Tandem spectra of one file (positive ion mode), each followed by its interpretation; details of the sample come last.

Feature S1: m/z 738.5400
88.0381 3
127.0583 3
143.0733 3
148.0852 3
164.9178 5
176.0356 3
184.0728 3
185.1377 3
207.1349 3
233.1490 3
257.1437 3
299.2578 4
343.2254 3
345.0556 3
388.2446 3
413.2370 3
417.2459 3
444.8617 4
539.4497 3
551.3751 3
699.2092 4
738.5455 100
Lipid: PC O-34:5 (C42H76NO7P, [M+H]+). Observed at 9.5 min.
Annotated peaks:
  738.5455 C42H77NO7P+ precursor
  299.2578 C18H35O3+
  184.0728 C5H15NO4P+
  88.0381 C3H6NO2+

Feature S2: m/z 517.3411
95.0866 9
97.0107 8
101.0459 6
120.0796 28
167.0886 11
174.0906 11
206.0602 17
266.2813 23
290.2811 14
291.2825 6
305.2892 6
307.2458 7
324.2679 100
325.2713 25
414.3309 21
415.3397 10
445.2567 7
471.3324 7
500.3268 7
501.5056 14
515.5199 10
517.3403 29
Likely formula C30H48N2O3S ([M+H]+, ion C30H49N2O3S+). Class: Carboxylic acids and derivatives. Estimated probability 0.91. Observed at 8.8 min.
Candidates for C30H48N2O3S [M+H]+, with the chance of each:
  CCCCCC=CCC=CCCCCCCCCNC(CS)C(=O)NC(Cc1ccccc1)C(=O)O (in silico) (0.16)
  O=C(O)C(Cc1ccccc1)NC(=O)C1CSC2(CCCCCCCCCCCCCCCCC2)N1 (in silico) (0.05)
  other (0.79)
Annotated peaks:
  517.3403 C30H49N2O3S+ precursor
  415.3397 C28H47S+
  324.2679 C23H34N+
  307.2458 C20H35S+
  206.0602 C14H8NO+
  174.0906 C11H12NO+
  167.0886 C10H15S+
  120.0796 C8H10N+
  97.0107 C5H5S+
  95.0866 C7H11+

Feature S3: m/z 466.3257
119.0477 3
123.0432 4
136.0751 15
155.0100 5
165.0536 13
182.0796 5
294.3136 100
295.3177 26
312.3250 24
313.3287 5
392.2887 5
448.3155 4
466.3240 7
Likely formula C23H48NO6P ([M+H]+, ion C23H49NO6P+). Class: Glycerophospholipids. Estimated probability 0.95. Observed at 7.2 min.
Candidates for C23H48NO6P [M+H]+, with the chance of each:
  CCCCCCCCC=CCCCCCCCCNCCOP(=O)(O)OCC(O)CO (in silico) (0.09)
  other (0.91)
Annotated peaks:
  466.3240 C23H49NO6P+ precursor
  448.3155 C23H47NO5P+ (H2O lost)
  392.2887 C20H43NO4P+ (C3H6O2 lost)
  312.3250 C20H42NO+
  294.3136 C20H40N+
  182.0796 C9H12NO3+
  165.0536 C9H9O3+
  155.0100 C3H8O5P+
  136.0751 C8H10NO+
  123.0432 C7H7O2+

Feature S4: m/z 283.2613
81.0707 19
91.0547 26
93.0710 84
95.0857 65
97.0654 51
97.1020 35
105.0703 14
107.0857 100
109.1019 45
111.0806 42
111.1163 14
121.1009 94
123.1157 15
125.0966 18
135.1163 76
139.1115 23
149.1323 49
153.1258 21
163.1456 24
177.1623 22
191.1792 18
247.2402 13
Ion formula C18H35O2+; adduct and structure open. Estimated probability 1.00. Observed at 7.1 min.
Annotated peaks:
  247.2402 C18H31+ (2 H2O lost)
  153.1258 C10H17O+
  149.1323 C11H17+
  139.1115 C9H15O+
  135.1163 C10H15+
  125.0966 C8H13O+
  123.1157 C9H15+
  121.1009 C9H13+
  111.1163 C8H15+
  111.0806 C7H11O+
  109.1019 C8H13+
  107.0857 C8H11+
  105.0703 C8H9+
  97.1020 C7H13+
  97.0654 C6H9O+
  95.0857 C7H11+
  93.0710 C7H9+
  91.0547 C7H7+
  81.0707 C6H9+

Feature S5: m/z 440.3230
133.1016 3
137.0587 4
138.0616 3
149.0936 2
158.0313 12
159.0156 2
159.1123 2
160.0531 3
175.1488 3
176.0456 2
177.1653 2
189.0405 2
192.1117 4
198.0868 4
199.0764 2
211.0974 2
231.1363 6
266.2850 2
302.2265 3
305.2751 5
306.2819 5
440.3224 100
Unknown. Observed at 8.2 min.

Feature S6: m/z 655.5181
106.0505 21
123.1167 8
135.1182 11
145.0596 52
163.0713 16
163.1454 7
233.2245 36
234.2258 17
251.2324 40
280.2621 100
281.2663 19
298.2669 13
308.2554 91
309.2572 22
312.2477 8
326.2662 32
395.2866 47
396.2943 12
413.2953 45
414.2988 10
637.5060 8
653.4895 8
Likely formula C37H70N2O7 ([M+H]+, ion C37H71N2O7+). Class: Carboxylic acids and derivatives. Estimated probability 0.99. Observed at 9.9 min.
Candidates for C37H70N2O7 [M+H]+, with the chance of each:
  CC(C)CCCCCCCCCCCC(=O)OC(CCCCCCCCCCCC(C)C)CC(=O)NCC(=O)NC(CO)C(=O)O (0.49)
  NAGlySer 15:0/17:0, CCCCCCCCCCCCCCC(=O)OC(CCCCCCCC)CCCCCCCC(=O)NCC(=O)NC(CO)C(=O)O (0.05)
  other (0.46)
Annotated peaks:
  396.2943 C19H42NO7+
  326.2662 C19H36NO3+
  308.2554 C19H34NO2+
  280.2621 C18H34NO+
  233.2245 C17H29+
  163.0713 C5H11N2O4+
  145.0596 C5H9N2O3+
  123.1167 C9H15+
  106.0505 C3H8NO3+

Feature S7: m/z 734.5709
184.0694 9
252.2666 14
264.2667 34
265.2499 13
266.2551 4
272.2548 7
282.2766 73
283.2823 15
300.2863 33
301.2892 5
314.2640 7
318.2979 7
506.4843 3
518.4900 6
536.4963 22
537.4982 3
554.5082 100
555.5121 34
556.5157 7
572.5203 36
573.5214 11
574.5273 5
Likely formula C40H79NO10 ([M+H]+, ion C40H80NO10+). Class: Sphingolipids. Estimated probability 0.99. Observed at 9.2 min.
Annotated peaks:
  572.5203 C34H70NO5+
  318.2979 C18H40NO3+
  282.2766 C18H36NO+
  265.2499 C18H33O+
  264.2667 C18H34N+
  252.2666 C17H34N+

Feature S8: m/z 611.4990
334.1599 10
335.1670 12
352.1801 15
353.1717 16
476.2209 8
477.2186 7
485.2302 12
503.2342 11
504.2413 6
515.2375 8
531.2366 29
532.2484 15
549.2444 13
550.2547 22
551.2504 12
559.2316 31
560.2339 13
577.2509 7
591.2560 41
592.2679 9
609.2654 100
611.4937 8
Not annotated. Observed at 8.0 min.

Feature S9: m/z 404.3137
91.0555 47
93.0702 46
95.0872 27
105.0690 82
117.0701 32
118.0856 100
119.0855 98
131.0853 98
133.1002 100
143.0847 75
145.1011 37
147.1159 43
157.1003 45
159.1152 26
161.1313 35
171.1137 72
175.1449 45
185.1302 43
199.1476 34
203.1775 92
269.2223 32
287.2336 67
Likely formula C25H41NO3 ([M+H]+, ion C25H42NO3+). Estimated probability 0.97. Observed at 7.7 min.
Annotated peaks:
  203.1775 C15H23+
  199.1476 C15H19+
  161.1313 C12H17+
  159.1152 C12H15+
  157.1003 C12H13+
  147.1159 C11H15+
  145.1011 C11H13+
  143.0847 C11H11+
  133.1002 C10H13+
  131.0853 C10H11+
  119.0855 C9H11+
  118.0856 C5H12NO2+
  117.0701 C9H9+
  105.0690 C8H9+
  93.0702 C7H9+
  91.0555 C7H7+

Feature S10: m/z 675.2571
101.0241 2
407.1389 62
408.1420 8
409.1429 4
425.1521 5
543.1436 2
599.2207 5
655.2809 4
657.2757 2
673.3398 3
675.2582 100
Unassigned. Observed at 8.7 min.

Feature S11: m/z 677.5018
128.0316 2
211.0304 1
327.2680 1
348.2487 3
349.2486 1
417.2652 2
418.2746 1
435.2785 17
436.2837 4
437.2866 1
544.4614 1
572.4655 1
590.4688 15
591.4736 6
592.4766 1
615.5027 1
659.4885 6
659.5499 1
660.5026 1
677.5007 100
Likely formula C37H70N2O7 ([M+Na]+, ion C37H70N2NaO7+). Class: Carboxylic acids and derivatives. Estimated probability 0.99. Observed at 10.0 min.
Candidates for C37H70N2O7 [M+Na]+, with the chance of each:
  CC(C)CCCCCCCCCCCC(=O)OC(CCCCCCCCCCCC(C)C)CC(=O)NCC(=O)NC(CO)C(=O)O (0.48)
  NAGlySer 15:0/17:0, CCCCCCCCCCCCCCC(=O)OC(CCCCCCCC)CCCCCCCC(=O)NCC(=O)NC(CO)C(=O)O (0.07)
  CCCC(C)CCCCCCCCCC(CC(=O)NCC(=O)NC(CO)C(=O)O)OC(=O)CCCCCCCCCCCC(C)C (0.05)
  other (0.40)
Annotated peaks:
  677.5007 C37H70N2NaO7+ precursor
  615.5027 C36H68N2NaO4+ (CH2O3 lost)
  435.2785 C22H40N2NaO5+
  418.2746 C19H41NNaO7+
  348.2487 C19H35NNaO3+
  128.0316 C3H7NNaO3+

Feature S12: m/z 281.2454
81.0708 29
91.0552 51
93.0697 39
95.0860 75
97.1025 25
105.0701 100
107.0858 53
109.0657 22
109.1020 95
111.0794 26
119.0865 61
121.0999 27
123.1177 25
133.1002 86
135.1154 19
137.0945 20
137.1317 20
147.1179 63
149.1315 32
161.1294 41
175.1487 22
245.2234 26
Ion formula C18H33O2+; adduct and structure open. Class: Fatty Acyls. Estimated probability 1.00. Observed at 7.9 min.
Annotated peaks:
  149.1315 C11H17+
  147.1179 C11H15+
  137.1317 C10H17+
  137.0945 C9H13O+
  135.1154 C10H15+
  133.1002 C10H13+
  123.1177 C9H15+
  121.0999 C9H13+
  119.0865 C9H11+
  111.0794 C7H11O+
  109.1020 C8H13+
  109.0657 C7H9O+
  107.0858 C8H11+
  105.0701 C8H9+
  95.0860 C7H11+
  93.0697 C7H9+
  91.0552 C7H7+
  81.0708 C6H9+

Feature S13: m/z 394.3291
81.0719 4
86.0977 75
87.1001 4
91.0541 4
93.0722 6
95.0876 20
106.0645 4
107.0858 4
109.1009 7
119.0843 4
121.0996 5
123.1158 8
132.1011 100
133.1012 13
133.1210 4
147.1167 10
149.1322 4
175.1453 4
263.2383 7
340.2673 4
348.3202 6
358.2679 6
[M+H]+ of FA 18:2 amide of leucine, C24H43NO3; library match, given at the level the spectrum supports. Double-bond position and branching are not determined. Compound class: N-acyl amide. Observed at 7.9 min.
Annotated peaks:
  263.2383 C18H31O+
  149.1322 C11H17+
  147.1167 C11H15+
  133.1012 C10H13+
  132.1011 C6H14NO2+
  123.1158 C9H15+
  121.0996 C9H13+
  119.0843 C9H11+
  109.1009 C8H13+
  107.0858 C8H11+
  91.0541 C7H7+
  86.0977 C5H12N+

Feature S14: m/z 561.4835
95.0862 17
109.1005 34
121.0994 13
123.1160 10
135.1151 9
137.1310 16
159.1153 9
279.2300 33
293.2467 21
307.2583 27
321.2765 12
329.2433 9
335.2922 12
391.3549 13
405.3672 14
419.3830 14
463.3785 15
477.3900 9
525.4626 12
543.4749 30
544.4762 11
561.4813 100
Ion formula C36H65O4+; adduct and structure open. Estimated probability 0.99. Observed at 8.0 min.
Annotated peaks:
  561.4813 C36H65O4+ precursor
  543.4749 C36H63O3+ (H2O lost)
  525.4626 C36H61O2+ (2 H2O lost)
  477.3900 C30H53O4+ (C6H12 lost)
  463.3785 C29H51O4+ (C7H14 lost)
  391.3549 C26H47O2+
  335.2922 C22H39O2+
  321.2765 C21H37O2+
  293.2467 C19H33O2+
  279.2300 C18H31O2+
  159.1153 C12H15+
  137.1310 C10H17+
  123.1160 C9H15+
  109.1005 C8H13+
  95.0862 C7H11+

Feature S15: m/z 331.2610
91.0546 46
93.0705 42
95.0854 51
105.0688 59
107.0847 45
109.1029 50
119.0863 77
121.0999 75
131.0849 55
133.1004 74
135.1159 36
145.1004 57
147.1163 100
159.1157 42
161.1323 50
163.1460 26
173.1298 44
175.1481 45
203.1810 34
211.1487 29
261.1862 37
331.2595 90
Ion formula C22H35O2+; adduct and structure open. Estimated probability 1.00. Observed at 8.0 min.
Annotated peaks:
  331.2595 C22H35O2+ precursor
  261.1862 C17H25O2+ (C5H10 lost)
  175.1481 C13H19+
  161.1323 C12H17+
  159.1157 C12H15+
  147.1163 C11H15+
  145.1004 C11H13+
  135.1159 C10H15+
  133.1004 C10H13+
  131.0849 C10H11+
  121.0999 C9H13+
  119.0863 C9H11+
  107.0847 C8H11+
  105.0688 C8H9+
  95.0854 C7H11+
  93.0705 C7H9+
  91.0546 C7H7+

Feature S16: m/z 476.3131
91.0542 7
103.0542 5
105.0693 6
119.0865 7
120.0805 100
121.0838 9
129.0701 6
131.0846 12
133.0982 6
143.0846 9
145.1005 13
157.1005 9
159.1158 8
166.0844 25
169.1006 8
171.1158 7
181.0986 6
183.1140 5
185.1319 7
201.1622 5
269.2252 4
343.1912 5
[M+H]+ of FA 22:6 amide of phenylalanine, C31H41NO3; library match, given at the level the spectrum supports. Observed at 7.8 min.
Annotated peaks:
  185.1319 C14H17+
  171.1158 C13H15+
  169.1006 C13H13+
  159.1158 C12H15+
  157.1005 C12H13+
  145.1005 C11H13+
  143.0846 C11H11+
  131.0846 C10H11+
  129.0701 C10H9+
  120.0805 C8H10N+
  119.0865 C9H11+
  105.0693 C8H9+
  103.0542 C8H7+
  91.0542 C7H7+

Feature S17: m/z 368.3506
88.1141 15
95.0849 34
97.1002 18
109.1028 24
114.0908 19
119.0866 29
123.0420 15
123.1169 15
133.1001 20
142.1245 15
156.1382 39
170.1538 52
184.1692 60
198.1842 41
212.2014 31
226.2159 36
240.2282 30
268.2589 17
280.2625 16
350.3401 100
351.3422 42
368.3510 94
Likely formula C23H45NO2 ([M+H]+, ion C23H46NO2+). Class: Fatty Acyls. Estimated probability 0.93. Observed at 7.3 min.
Candidates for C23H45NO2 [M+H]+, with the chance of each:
  CCCCCNC(=O)CCCCCCCC=CCCCCCCCCO (in silico) (0.08)
  other (0.92)
Annotated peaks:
  368.3510 C23H46NO2+ precursor
  350.3401 C23H44NO+ (H2O lost)
  280.2625 C18H34NO+ (C5H12O lost)
  226.2159 C14H28NO+
  212.2014 C13H26NO+
  198.1842 C12H24NO+
  184.1692 C11H22NO+
  170.1538 C10H20NO+
  156.1382 C9H18NO+
  133.1001 C10H13+
  123.1169 C9H15+
  119.0866 C9H11+
  114.0908 C6H12NO+
  97.1002 C7H13+
  95.0849 C7H11+

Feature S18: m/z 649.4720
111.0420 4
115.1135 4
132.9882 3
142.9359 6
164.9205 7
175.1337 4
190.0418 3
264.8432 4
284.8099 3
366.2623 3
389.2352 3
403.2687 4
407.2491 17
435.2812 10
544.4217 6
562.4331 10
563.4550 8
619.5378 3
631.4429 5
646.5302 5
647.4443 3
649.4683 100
No confident match or formula. Observed at 9.5 min.

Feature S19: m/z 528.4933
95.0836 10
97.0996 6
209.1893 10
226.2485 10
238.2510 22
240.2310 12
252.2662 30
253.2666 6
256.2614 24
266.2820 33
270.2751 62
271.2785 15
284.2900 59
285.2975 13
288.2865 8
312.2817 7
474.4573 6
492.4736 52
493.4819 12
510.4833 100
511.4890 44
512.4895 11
Likely formula C32H65NO4 ([M+H]+, ion C32H66NO4+). Class: Sphingolipids. Estimated probability 0.95. Observed at 9.6 min.
Annotated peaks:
  510.4833 C32H64NO3+ (H2O lost)
  492.4736 C32H62NO2+ (2 H2O lost)
  266.2820 C18H36N+
  256.2614 C16H34NO+
  252.2662 C17H34N+
  240.2310 C15H30NO+
  238.2510 C16H32N+
  209.1893 C14H25O+
  97.0996 C7H13+

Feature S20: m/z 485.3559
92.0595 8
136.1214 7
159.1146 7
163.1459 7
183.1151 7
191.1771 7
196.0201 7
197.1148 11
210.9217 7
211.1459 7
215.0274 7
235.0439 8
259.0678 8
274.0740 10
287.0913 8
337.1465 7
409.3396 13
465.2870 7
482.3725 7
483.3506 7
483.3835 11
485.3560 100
Unassigned. Observed at 8.3 min.

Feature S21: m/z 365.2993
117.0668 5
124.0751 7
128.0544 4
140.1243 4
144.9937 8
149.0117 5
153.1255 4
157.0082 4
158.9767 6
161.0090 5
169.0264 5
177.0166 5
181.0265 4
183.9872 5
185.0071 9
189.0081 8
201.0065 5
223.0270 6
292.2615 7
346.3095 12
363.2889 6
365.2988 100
Unknown. Observed at 8.3 min.

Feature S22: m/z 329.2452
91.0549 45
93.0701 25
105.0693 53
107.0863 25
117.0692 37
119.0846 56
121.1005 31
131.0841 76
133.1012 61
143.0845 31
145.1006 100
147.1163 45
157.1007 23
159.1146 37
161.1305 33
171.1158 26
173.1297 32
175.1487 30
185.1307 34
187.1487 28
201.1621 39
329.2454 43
[M+H]+ of C22H32O2. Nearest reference: FA 22:6; the fit is partial. Observed at 7.8 min.
Annotated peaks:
  329.2454 C22H33O2+ precursor
  201.1621 C15H21+
  187.1487 C14H19+
  185.1307 C14H17+
  175.1487 C13H19+
  171.1158 C13H15+
  157.1007 C12H13+
  147.1163 C11H15+
  145.1006 C11H13+
  143.0845 C11H11+
  133.1012 C10H13+
  131.0841 C10H11+
  121.1005 C9H13+
  119.0846 C9H11+
  117.0692 C9H9+
  107.0863 C8H11+
  105.0693 C8H9+
  93.0701 C7H9+
  91.0549 C7H7+

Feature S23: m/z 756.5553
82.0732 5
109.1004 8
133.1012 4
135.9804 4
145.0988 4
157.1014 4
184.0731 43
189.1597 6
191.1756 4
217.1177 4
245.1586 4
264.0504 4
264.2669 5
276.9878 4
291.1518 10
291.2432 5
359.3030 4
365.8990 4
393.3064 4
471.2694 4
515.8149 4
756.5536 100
PC 34:3, C42H78NO8P, [M+H]+; phosphatidylcholine by its class-specific fragments. Observed at 9.2 min.
Annotated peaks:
  756.5536 C42H79NO8P+ precursor
  264.2669 C18H34N+
  184.0731 C5H15NO4P+
  157.1014 C12H13+
  135.9804 C2H3NO4P+
  133.1012 C10H13+
  109.1004 C8H13+

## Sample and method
Organism or sample type: Mus musculus
Mass spectrometer: impact
Method: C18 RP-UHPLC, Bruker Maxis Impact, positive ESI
Health: healthy
Extract: methanol-water (1:1)
Material: caecum tissue
Dataset: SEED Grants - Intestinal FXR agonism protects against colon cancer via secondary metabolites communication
Keywords: SEED Grants, Mouse, GNPS, Metabolomics
